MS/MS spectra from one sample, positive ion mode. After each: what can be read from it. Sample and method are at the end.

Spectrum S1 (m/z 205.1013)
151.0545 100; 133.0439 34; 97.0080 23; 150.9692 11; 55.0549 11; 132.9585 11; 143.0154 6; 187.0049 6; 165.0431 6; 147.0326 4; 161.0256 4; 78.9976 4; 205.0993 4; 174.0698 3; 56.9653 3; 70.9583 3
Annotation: Not annotated. Elutes at 0.4 min.

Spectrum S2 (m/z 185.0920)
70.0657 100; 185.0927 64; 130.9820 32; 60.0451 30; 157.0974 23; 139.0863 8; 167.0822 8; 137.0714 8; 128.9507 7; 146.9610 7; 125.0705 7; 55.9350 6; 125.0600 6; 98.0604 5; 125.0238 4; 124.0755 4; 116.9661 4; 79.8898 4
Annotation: Ion formula C8H13N2O3+; adduct and structure open. Elutes at 0.4 min.
Structure candidates for C8H12N2O3 [M+H]+, most likely first: O=C1NC(CO)C(=O)N2CCCC12 0.47 | not listed 0.53
Peaks: 185.0927 C8H13N2O3+ precursor | 167.0822 C8H11N2O2+ loss of H2O | 157.0974 C7H13N2O2+ loss of CO | 139.0863 C7H11N2O+ loss of CH2O2 | 137.0714 C7H9N2O+ loss of CH4O2 | 125.0705 C6H9N2O+ loss of C2H4O2 | 125.0600 C7H9O2+ loss of CH4N2O | 125.0238 C6H5O3+ loss of C2H8N2 | 98.0604 C5H8NO+ loss of C3H5NO2 | 70.0657 C4H8N+ loss of C4H5NO3 | 60.0451 C2H6NO+ loss of C6H7NO2

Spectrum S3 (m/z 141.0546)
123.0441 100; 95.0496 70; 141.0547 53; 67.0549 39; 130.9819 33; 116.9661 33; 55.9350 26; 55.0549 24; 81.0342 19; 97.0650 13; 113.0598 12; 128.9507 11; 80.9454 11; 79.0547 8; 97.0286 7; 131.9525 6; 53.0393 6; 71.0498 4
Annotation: Likely formula C7H8O3 ([M+H]+, ion C7H9O3+). Elutes at 0.4 min.
Structure candidates for C7H8O3 [M+H]+, most likely first: 1-acetyl-3-oxabicyclo[3.1.0]hexan-2-one, CC(=O)C12CC1COC2=O 0.08 | 4-(2-oxopropyl)-2H-furan-5-one, CC(=O)CC1=CCOC1=O 0.05 | 2-(2-oxopropyl)-2H-furan-5-one, CC(=O)CC1C=CC(=O)O1 0.05 | not listed 0.82
Peaks: 141.0547 C7H9O3+ precursor | 123.0441 C7H7O2+ loss of H2O | 113.0598 C6H9O2+ loss of CO | 97.0650 C6H9O+ loss of CO2 | 97.0286 C5H5O2+ loss of C2H4O | 95.0496 C6H7O+ loss of CH2O2 | 81.0342 C5H5O+ loss of C2H4O2 | 79.0547 C6H7+ loss of CH2O3 | 71.0498 C4H7O+ loss of C3H2O2 | 67.0549 C5H7+ loss of C2H2O3 | 55.0549 C4H7+ loss of C3H2O3 | 53.0393 C4H5+ loss of C3H4O3

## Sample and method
Organisms in the study include: Botrytis cinerea, Bacillus subtilis
Acquired on: Q Exactive HF
Method: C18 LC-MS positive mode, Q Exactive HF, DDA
Project: Botrytis-Bacillus - Interaction
Accession: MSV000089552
